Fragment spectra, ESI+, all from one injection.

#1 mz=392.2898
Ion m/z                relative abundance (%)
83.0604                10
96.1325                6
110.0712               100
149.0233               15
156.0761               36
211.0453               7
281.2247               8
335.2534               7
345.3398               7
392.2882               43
C22H38N3O3+; most likely C22H37N3O3 as [M+H]+. No structure assigned. Likely class: Carboxylic acids and derivatives. Eluted at 391 s.
Peak assignments: 392.2882 = C22H38N3O3+ precursor; 156.0761 = C6H10N3O2+; 149.0233 = C8H5O3+; 110.0712 = C5H8N3+; 83.0604 = C4H7N2+

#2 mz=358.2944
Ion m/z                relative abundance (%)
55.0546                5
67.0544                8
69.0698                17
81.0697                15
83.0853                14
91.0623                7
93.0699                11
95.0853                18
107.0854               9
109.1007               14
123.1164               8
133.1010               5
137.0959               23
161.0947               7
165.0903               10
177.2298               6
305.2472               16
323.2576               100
Ion formula C20H40NO4+; adduct and structure open. Eluted at 397 s.
Peak assignments: 323.2576 = C20H35O3+ (H2O + NH3 lost); 305.2472 = C20H33O2+ (2 H2O + NH3 lost); 165.0903 = C10H13O2+; 137.0959 = C9H13O+; 133.1010 = C10H13+; 123.1164 = C9H15+; 109.1007 = C8H13+; 107.0854 = C8H11+; 95.0853 = C7H11+; 93.0699 = C7H9+; 83.0853 = C6H11+; 81.0697 = C6H9+; 69.0698 = C5H9+; 67.0544 = C5H7+; 55.0546 = C4H7+

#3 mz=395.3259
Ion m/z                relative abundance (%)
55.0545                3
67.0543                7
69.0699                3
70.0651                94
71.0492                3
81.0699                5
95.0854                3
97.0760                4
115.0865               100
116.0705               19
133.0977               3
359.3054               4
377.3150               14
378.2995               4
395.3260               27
C23H43N2O3+; most likely C23H42N2O3 as [M+H]+. No structure assigned. Likely class: Carboxylic acids and derivatives. Eluted at 398 s.
Peak assignments: 395.3260 = C23H43N2O3+ precursor; 377.3150 = C23H41N2O2+ (H2O lost); 116.0705 = C5H10NO2+; 115.0865 = C5H11N2O+; 81.0699 = C6H9+; 70.0651 = C4H8N+; 67.0543 = C5H7+

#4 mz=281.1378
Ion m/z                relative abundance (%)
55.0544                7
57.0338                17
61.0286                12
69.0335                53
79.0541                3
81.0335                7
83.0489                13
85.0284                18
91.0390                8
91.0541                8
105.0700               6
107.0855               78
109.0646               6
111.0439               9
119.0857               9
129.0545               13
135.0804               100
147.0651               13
Ion formula C15H21O5+; adduct and structure open. Eluted at 399 s.
Peak assignments: 147.0651 = C6H11O4+; 135.0804 = C9H11O+; 129.0545 = C6H9O3+; 119.0857 = C9H11+; 111.0439 = C6H7O2+; 109.0646 = C7H9O+; 107.0855 = C8H11+; 105.0700 = C8H9+; 91.0541 = C7H7+; 91.0390 = C3H7O3+; 85.0284 = C4H5O2+; 83.0489 = C5H7O+; 81.0335 = C5H5O+; 69.0335 = C4H5O+; 61.0286 = C2H5O2+; 57.0338 = C3H5O+; 55.0544 = C4H7+
Candidates for C15H22O6 [M+H-H2O]+, with the chance of each: Cc1ccc(C2OC(CO)C(O)C(C(O)CO)O2)cc1C 0.27; Cc1ccc(C2OCC(O)C(C(O)C(O)CO)O2)cc1C 0.09; Cc1ccc(C2OCC(O)C(C(O)C(O)CO)O2)c(C)c1 0.07; something else 0.57

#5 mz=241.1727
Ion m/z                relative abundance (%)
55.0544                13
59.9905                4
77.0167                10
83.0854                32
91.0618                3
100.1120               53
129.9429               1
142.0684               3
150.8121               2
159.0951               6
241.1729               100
Neutral formula C13H24N2S ([M+H]+); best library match N,N'-Dicyclohexylthiourea, SMILES S=C(NC1CCCCC1)NC1CCCCC1. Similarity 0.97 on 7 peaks. Eluted at 400 s.
Peak assignments: 241.1729 = C13H25N2S+ precursor; 159.0951 = C7H15N2S+ (C6H10 lost); 142.0684 = C7H12NS+ (C6H13N lost); 100.1120 = C6H14N+; 83.0854 = C6H11+; 59.9905 = CH2NS+; 55.0544 = C4H7+

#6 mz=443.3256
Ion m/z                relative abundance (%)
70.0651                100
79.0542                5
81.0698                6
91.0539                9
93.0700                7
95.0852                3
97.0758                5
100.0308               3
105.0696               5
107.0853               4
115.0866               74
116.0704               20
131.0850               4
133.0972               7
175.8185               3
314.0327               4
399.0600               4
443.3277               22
[M+H]+ of C27H42N2O3. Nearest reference: FA 22:6 amide of ornithine; the fit is partial. Double-bond position and branching are not determined. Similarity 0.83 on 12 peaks. Eluted at 400 s.
Peak assignments: 443.3277 = C27H43N2O3+ precursor; 133.0972 = C5H13N2O2+; 131.0850 = C10H11+; 116.0704 = C5H10NO2+; 115.0866 = C5H11N2O+; 107.0853 = C8H11+; 105.0696 = C8H9+; 97.0758 = C5H9N2+; 95.0852 = C7H11+; 93.0700 = C7H9+; 91.0539 = C7H7+; 81.0698 = C6H9+; 79.0542 = C6H7+; 70.0651 = C4H8N+

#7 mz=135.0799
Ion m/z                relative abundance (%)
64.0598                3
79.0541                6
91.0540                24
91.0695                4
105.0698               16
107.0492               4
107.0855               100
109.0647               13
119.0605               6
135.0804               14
Ion formula C9H11O+; adduct and structure open. May be an in-source fragment. Eluted at 400 s.
Peak assignments: 135.0804 = C9H11O+ precursor; 109.0647 = C7H9O+ (C2H2 lost); 107.0855 = C8H11+ (CO lost); 107.0492 = C7H7O+ (C2H4 lost); 105.0698 = C8H9+ (CH2O lost); 91.0540 = C7H7+ (C2H4O lost); 79.0541 = C6H7+ (C3H4O lost)

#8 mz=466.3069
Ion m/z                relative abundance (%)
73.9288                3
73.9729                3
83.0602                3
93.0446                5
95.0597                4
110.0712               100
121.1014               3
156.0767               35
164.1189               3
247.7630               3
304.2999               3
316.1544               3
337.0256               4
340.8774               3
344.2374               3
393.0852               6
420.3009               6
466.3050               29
Lipid *NC(Cc1ncc[nH]1)C(=O)O with * = one 22:6 acyl chain (C28H39N3O3, [M+H]+), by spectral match. The chain is known only by its carbons and double bonds. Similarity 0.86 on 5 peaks. Eluted at 402 s.
Peak assignments: 466.3050 = C28H40N3O3+ precursor; 156.0767 = C6H10N3O2+; 110.0712 = C5H8N3+; 95.0597 = C5H7N2+; 93.0446 = C5H5N2+; 83.0602 = C4H7N2+

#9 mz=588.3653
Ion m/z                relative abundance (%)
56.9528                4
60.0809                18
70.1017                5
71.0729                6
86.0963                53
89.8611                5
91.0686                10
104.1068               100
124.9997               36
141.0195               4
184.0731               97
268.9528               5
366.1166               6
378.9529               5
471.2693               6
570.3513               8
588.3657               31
Lipid PC 22:3 (C30H54NO8P, [M+H]+); chains and positions are not fixed. Eluted at 403 s.
Peak assignments: 588.3657 = C30H55NO8P+ precursor; 184.0731 = C5H15NO4P+; 124.9997 = C2H6O4P+; 104.1068 = C5H14NO+; 86.0963 = C5H12N+; 60.0809 = C3H10N+

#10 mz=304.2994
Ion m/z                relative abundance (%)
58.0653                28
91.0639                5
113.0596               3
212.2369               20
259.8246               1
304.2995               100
[M]+ of C21H38N: Benzododecinium, CCCCCCCCCCCC[N+](C)(C)Cc1ccccc1, or an isomer much like it. Likely class: Benzene and substituted derivatives. Eluted at 404 s.
Peak assignments: 304.2995 = C21H38N+ precursor; 212.2369 = C14H30N+ (C7H8 lost); 58.0653 = C3H8N+
Candidates for C21H38N [M]+, with the chance of each: Benzododecinium, CCCCCCCCCCCC[N+](C)(C)Cc1ccccc1 0.96; something else 0.04

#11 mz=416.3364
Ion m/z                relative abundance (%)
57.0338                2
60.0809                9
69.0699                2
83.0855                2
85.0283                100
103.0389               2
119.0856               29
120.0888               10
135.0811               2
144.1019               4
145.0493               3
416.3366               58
Lipid: CAR 16:0;O (C23H45NO5, [M+H]+). The places of the oxygens and of any double bond are not determined. Eluted at 404 s.
Peak assignments: 416.3366 = C23H46NO5+ precursor; 119.0856 = C9H11+; 85.0283 = C4H5O2+; 60.0809 = C3H10N+

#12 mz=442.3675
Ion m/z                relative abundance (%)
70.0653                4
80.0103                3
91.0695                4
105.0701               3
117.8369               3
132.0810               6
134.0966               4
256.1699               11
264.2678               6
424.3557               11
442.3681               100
Ion formula probably C29H48NO2+. Eluted at 405 s.
Peak assignments: 442.3681 = C29H48NO2+ precursor; 424.3557 = C29H46NO+ (H2O lost); 264.2678 = C18H34N+; 256.1699 = C17H22NO+; 134.0966 = C9H12N+; 132.0810 = C9H10N+; 105.0701 = C8H9+; 70.0653 = C4H8N+

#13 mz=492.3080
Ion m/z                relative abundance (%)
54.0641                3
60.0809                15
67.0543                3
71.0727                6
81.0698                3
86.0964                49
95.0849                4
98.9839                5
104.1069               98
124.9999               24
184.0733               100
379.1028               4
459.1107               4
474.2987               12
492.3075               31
lysophosphatidylcholine; LPC 16:2; C24H46NO7P; [M+H]+. Eluted at 406 s.
Peak assignments: 492.3075 = C24H47NO7P+ precursor; 474.2987 = C24H45NO6P+ (H2O lost); 184.0733 = C5H15NO4P+; 124.9999 = C2H6O4P+; 104.1069 = C5H14NO+; 98.9839 = H4O4P+; 86.0964 = C5H12N+; 60.0809 = C3H10N+

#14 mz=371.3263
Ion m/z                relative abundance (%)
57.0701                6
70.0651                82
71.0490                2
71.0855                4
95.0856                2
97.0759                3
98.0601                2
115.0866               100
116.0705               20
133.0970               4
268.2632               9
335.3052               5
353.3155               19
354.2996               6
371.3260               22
Formula C21H42N2O3, ion [M+H]+. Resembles Ornithine-C16:0 (C(=O)(O)C(CCCN)NC(=O)CCCCCCCCCCCCCCC) but not peak for peak; possibly an isomer. Branching and double-bond position are not determined by this spectrum. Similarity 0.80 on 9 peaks. Eluted at 407 s.
Peak assignments: 371.3260 = C21H43N2O3+ precursor; 133.0970 = C5H13N2O2+; 116.0705 = C5H10NO2+; 115.0866 = C5H11N2O+; 98.0601 = C5H8NO+; 97.0759 = C5H9N2+; 95.0856 = C7H11+; 71.0855 = C5H11+; 71.0490 = C4H7O+; 70.0651 = C4H8N+; 57.0701 = C4H9+

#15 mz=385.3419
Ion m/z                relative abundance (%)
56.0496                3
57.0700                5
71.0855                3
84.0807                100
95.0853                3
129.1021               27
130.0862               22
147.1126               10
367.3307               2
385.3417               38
[M+H]+ of Lys-C16:0 (C22H44N2O3); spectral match. CCCCCCCCCCCCCCCC(=O)NC(CCCCN)C(=O)O Could also be CCCCCCCCCCCCCCCC(=O)NCCCCC(N)C(=O)O. Eluted at 410 s.
Peak assignments: 385.3417 = C22H45N2O3+ precursor; 367.3307 = C22H43N2O2+ (H2O lost); 147.1126 = C6H15N2O2+; 130.0862 = C6H12NO2+; 95.0853 = C7H11+; 84.0807 = C5H10N+; 71.0855 = C5H11+; 57.0700 = C4H9+; 56.0496 = C3H6N+

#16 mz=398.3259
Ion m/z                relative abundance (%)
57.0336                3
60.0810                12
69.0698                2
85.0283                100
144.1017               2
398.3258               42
[M+H]+ of CAR 16:1, C23H43NO4 (rule-based lipid annotation). Eluted at 411 s.
Peak assignments: 398.3258 = C23H44NO4+ precursor; 85.0283 = C4H5O2+; 60.0810 = C3H10N+

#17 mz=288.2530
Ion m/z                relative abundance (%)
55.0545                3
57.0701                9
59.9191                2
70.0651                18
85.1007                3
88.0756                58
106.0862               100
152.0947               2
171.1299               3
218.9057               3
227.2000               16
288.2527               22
Putatively Lauryl diethanolamide (C16H33NO3, [M+H]+): CCCCCCCCCCCC(=O)N(CCO)CCO Chain isomers are possible. Belongs to Fatty Acyls. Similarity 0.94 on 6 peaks. Eluted at 412 s.
Peak assignments: 288.2527 = C16H34NO3+ precursor; 227.2000 = C14H27O2+ (C2H7NO lost); 106.0862 = C4H12NO2+; 88.0756 = C4H10NO+; 85.1007 = C6H13+; 70.0651 = C4H8N+; 57.0701 = C4H9+

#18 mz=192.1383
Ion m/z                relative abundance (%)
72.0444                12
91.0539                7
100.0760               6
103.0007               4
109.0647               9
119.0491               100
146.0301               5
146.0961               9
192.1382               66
C12H17NO, seen as [M+H]+. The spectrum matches DEET, CCN(CC)C(=O)c1cccc(C)c1 (MSI level 2). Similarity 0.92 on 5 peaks. Eluted at 413 s.
Peak assignments: 192.1382 = C12H18NO+ precursor; 119.0491 = C8H7O+ (C4H11N lost); 109.0647 = C7H9O+ (C5H9N lost); 100.0760 = C5H10NO+ (C7H8 lost); 91.0539 = C7H7+; 72.0444 = C3H6NO+

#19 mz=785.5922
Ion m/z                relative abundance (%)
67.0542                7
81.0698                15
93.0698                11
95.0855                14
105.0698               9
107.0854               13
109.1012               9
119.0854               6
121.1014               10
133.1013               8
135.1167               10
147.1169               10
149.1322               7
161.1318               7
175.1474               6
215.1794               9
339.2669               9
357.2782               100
Ion formula C48H81O8+; adduct and structure open. Eluted at 415 s.
Peak assignments: 357.2782 = C24H37O2+; 339.2669 = C24H35O+; 215.1794 = C16H23+; 175.1474 = C13H19+; 161.1318 = C12H17+; 149.1322 = C11H17+; 147.1169 = C11H15+; 135.1167 = C10H15+; 133.1013 = C10H13+; 121.1014 = C9H13+; 119.0854 = C9H11+; 109.1012 = C8H13+; 107.0854 = C8H11+; 105.0698 = C8H9+; 95.0855 = C7H11+; 93.0698 = C7H9+; 81.0698 = C6H9+; 67.0542 = C5H7+
Candidates for C24H40O4 [2M+H]+, with the chance of each: Deoxycholic acid, CC(CCC(=O)O)C1CCC2C3CCC4CC(O)CCC4(C)C3CC(O)C12C 0.30; ChenoDeoxyCholic acid, CC(CCC(=O)O)C1CCC2C3C(O)CC4CC(O)CCC4(C)C3CCC12C 0.04; something else 0.66

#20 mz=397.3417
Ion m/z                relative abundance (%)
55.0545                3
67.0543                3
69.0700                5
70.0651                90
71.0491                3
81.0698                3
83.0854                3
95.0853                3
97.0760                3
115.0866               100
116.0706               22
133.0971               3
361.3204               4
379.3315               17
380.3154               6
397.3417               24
C23H45N2O3+; most likely C23H44N2O3 as [M+H]+. No structure assigned. Eluted at 415 s.
Peak assignments: 397.3417 = C23H45N2O3+ precursor; 380.3154 = C23H42NO3+ (NH3 lost); 379.3315 = C23H43N2O2+ (H2O lost); 361.3204 = C23H41N2O+ (2 H2O lost); 116.0706 = C5H10NO2+; 115.0866 = C5H11N2O+; 70.0651 = C4H8N+; 69.0700 = C5H9+

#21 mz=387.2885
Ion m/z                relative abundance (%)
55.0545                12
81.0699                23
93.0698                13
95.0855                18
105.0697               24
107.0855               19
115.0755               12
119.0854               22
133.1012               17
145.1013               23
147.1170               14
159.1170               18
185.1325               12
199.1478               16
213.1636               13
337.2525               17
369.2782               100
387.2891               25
Ion formula C25H39O3+; adduct and structure open. Likely class: Steroids and steroid derivatives. Eluted at 416 s.
Peak assignments: 387.2891 = C25H39O3+ precursor; 369.2782 = C25H37O2+ (H2O lost); 337.2525 = C24H33O+ (CH6O2 lost); 213.1636 = C16H21+; 199.1478 = C15H19+; 185.1325 = C14H17+; 159.1170 = C12H15+; 147.1170 = C11H15+; 145.1013 = C11H13+; 133.1012 = C10H13+; 119.0854 = C9H11+; 115.0755 = C6H11O2+; 107.0855 = C8H11+; 105.0697 = C8H9+; 95.0855 = C7H11+; 93.0698 = C7H9+; 81.0699 = C6H9+; 55.0545 = C4H7+

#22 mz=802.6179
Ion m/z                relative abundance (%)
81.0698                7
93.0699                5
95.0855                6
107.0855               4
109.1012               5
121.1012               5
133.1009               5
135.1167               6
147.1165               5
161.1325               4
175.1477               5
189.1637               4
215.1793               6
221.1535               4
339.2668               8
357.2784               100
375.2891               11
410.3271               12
Ion formula C48H84NO8+; adduct and structure open. Another ion of the same compound would help confirm this. Eluted at 416 s.
Peak assignments: 410.3271 = C24H44NO4+; 375.2891 = C24H39O3+; 357.2784 = C24H37O2+; 339.2668 = C24H35O+; 215.1793 = C16H23+; 189.1637 = C14H21+; 175.1477 = C13H19+; 147.1165 = C11H15+; 135.1167 = C10H15+; 133.1009 = C10H13+; 121.1012 = C9H13+; 109.1012 = C8H13+; 107.0855 = C8H11+; 95.0855 = C7H11+; 93.0699 = C7H9+; 81.0698 = C6H9+

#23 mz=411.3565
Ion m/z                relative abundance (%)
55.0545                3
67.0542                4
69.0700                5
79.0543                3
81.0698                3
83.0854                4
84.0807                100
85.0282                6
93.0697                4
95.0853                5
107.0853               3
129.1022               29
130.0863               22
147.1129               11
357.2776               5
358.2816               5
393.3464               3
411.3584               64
C24H47N2O3+; most likely C24H46N2O3 as [M+H]+. No structure assigned. Eluted at 417 s.
Peak assignments: 411.3584 = C24H47N2O3+ precursor; 147.1129 = C6H15N2O2+; 130.0863 = C6H12NO2+; 95.0853 = C7H11+; 85.0282 = C4H5O2+; 84.0807 = C5H10N+; 69.0700 = C5H9+; 67.0542 = C5H7+

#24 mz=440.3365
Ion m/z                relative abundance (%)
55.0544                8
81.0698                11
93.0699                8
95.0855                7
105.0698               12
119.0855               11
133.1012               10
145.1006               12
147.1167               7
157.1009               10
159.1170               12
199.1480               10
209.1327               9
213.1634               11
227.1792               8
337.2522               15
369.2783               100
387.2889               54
Ion formula C25H46NO5+; adduct and structure open. Eluted at 418 s.
Peak assignments: 387.2889 = C25H39O3+ (2 H2O + NH3 lost); 369.2783 = C25H37O2+ (H9NO3 lost); 337.2522 = C24H33O+; 227.1792 = C17H23+; 213.1634 = C16H21+; 209.1327 = C16H17+; 199.1480 = C15H19+; 159.1170 = C12H15+; 157.1009 = C12H13+; 147.1167 = C11H15+; 145.1006 = C11H13+; 133.1012 = C10H13+; 119.0855 = C9H11+; 105.0698 = C8H9+; 95.0855 = C7H11+; 93.0699 = C7H9+; 81.0698 = C6H9+; 55.0544 = C4H7+

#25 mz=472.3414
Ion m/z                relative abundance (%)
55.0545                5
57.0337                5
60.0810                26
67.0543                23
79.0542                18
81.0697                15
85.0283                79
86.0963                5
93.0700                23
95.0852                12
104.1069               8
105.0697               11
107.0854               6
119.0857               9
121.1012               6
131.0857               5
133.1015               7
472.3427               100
Ion formula C29H46NO4+; adduct and structure open. Likely class: Fatty Acyls. Eluted at 418 s.
Peak assignments: 472.3427 = C29H46NO4+ precursor; 133.1015 = C10H13+; 131.0857 = C10H11+; 121.1012 = C9H13+; 119.0857 = C9H11+; 107.0854 = C8H11+; 105.0697 = C8H9+; 104.1069 = C5H14NO+; 95.0852 = C7H11+; 93.0700 = C7H9+; 86.0963 = C5H12N+; 85.0283 = C4H5O2+; 81.0697 = C6H9+; 79.0542 = C6H7+; 67.0543 = C5H7+; 60.0810 = C3H10N+; 57.0337 = C3H5O+; 55.0545 = C4H7+

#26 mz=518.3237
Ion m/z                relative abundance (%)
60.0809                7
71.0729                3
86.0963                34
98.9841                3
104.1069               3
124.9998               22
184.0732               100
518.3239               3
LPC 18:3, C26H48NO7P, [M+H]+; lysophosphatidylcholine by its class-specific fragments. The chain is known only by its carbons and double bonds. Eluted at 418 s.
Peak assignments: 518.3239 = C26H49NO7P+ precursor; 184.0732 = C5H15NO4P+; 124.9998 = C2H6O4P+; 86.0963 = C5H12N+; 60.0809 = C3H10N+

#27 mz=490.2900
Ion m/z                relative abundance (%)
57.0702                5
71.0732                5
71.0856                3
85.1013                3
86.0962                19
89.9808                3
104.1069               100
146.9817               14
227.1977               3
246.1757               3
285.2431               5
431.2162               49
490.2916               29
C22H46NO7P, seen as [M+Na]+: LPC 14:0. (lysophosphatidylcholine). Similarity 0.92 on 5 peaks. Eluted at 418 s.
Peak assignments: 490.2916 = C22H46NNaO7P+ precursor; 431.2162 = C19H37NaO7P+ (C3H9N lost); 285.2431 = C17H33O3+; 146.9817 = C2H5NaO4P+; 104.1069 = C5H14NO+; 86.0962 = C5H12N+

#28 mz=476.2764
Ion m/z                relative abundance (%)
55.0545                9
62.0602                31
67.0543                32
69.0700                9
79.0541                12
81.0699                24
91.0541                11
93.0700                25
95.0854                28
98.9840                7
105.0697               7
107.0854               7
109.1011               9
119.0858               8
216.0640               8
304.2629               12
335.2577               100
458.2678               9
LPE 18:3, C23H42NO7P, [M+H]+; lysophosphatidylethanolamine by its class-specific fragments. Eluted at 419 s.
Peak assignments: 458.2678 = C23H41NO6P+ (H2O lost); 335.2577 = C21H35O3+; 304.2629 = C20H34NO+; 216.0640 = C5H15NO6P+; 119.0858 = C9H11+; 109.1011 = C8H13+; 107.0854 = C8H11+; 105.0697 = C8H9+; 98.9840 = H4O4P+; 95.0854 = C7H11+; 93.0700 = C7H9+; 91.0541 = C7H7+; 81.0699 = C6H9+; 79.0541 = C6H7+; 69.0700 = C5H9+; 67.0543 = C5H7+; 62.0602 = C2H8NO+; 55.0545 = C4H7+

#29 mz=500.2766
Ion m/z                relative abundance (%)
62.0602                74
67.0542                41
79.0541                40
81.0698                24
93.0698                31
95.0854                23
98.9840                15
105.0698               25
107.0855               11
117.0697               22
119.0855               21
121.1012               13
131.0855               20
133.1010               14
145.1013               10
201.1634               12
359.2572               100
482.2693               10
Lipid: LPE 20:5 (C25H42NO7P, [M+H]+). Eluted at 419 s.
Peak assignments: 359.2572 = C23H35O3+; 201.1634 = C15H21+; 145.1013 = C11H13+; 133.1010 = C10H13+; 131.0855 = C10H11+; 121.1012 = C9H13+; 119.0855 = C9H11+; 117.0697 = C9H9+; 107.0855 = C8H11+; 105.0698 = C8H9+; 98.9840 = H4O4P+; 95.0854 = C7H11+; 93.0698 = C7H9+; 81.0698 = C6H9+; 79.0541 = C6H7+; 67.0542 = C5H7+; 62.0602 = C2H8NO+

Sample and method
Source: Mus musculus
Mass spectrometer: Q Exactive
Extract: 70% methanol
Genotype: Baat knockout
Material: liver
Dataset: BAAT knockout mouse metabolome
